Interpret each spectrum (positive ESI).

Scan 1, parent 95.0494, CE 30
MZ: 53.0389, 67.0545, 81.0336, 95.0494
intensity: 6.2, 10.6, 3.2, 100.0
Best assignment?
Ion formula C6H7O+; adduct and structure open. RT 10.7 min.
Ranked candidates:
- 2-(2-methylidenecyclopropylidene)acetaldehyde, C=C1CC1=CC=O as [M+H]+ 0.14
- 2-methyltricyclo[1.1.0.02,4]butane-1-carbaldehyde, CC12C3C1C32C=O as [M+H]+ 0.05
- 2-(furan-3-yl)ethanol, OCCc1ccoc1 as [M+H-H2O]+ 0.04
- 5-Methylfurfuryl alcohol, Cc1ccc(CO)o1 as [M+H-H2O]+ 0.04
- none of these 0.73
Annotated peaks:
- m/z 95.0494 C6H7O+ (precursor)
- m/z 81.0336 C5H5O+ loss of CH2
- m/z 67.0545 C5H7+ loss of CO
- m/z 53.0389 C4H5+ loss of C2H2O

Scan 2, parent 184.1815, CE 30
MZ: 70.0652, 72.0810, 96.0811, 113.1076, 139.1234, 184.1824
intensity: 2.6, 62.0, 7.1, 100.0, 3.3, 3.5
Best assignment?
Ion formula C10H22N3+; adduct and structure open. RT 10.7 min.
Annotated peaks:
- m/z 184.1824 C10H22N3+ (precursor)
- m/z 113.1076 C6H13N2+ loss of C4H9N
- m/z 96.0811 C6H10N+ loss of C4H12N2
- m/z 72.0810 C4H10N+

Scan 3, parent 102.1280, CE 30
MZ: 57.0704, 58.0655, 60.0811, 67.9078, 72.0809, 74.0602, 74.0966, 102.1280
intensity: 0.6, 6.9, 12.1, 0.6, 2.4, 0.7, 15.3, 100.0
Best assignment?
Ion formula C6H16N+; adduct and structure open. Class: Organonitrogen compounds. RT 10.7 min.
Annotated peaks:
- m/z 102.1280 C6H16N+ (precursor)
- m/z 74.0966 C4H12N+ loss of C2H4
- m/z 72.0809 C4H10N+ loss of C2H6
- m/z 60.0811 C3H10N+ loss of C3H6
- m/z 58.0655 C3H8N+ loss of C3H8
- m/z 57.0704 C4H9+ loss of C2H7N

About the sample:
Organism or sample type: Homo sapiens
Acquired on: Thermo Q Exactive Plus Orbitrap
Study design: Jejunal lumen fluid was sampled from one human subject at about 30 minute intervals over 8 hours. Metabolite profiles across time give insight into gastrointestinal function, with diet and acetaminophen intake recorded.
Method: HILIC, positive mode
Time: time point 1
Material: jejunum lumen supernatant
Sample metadata: factor: Time point 1
Title: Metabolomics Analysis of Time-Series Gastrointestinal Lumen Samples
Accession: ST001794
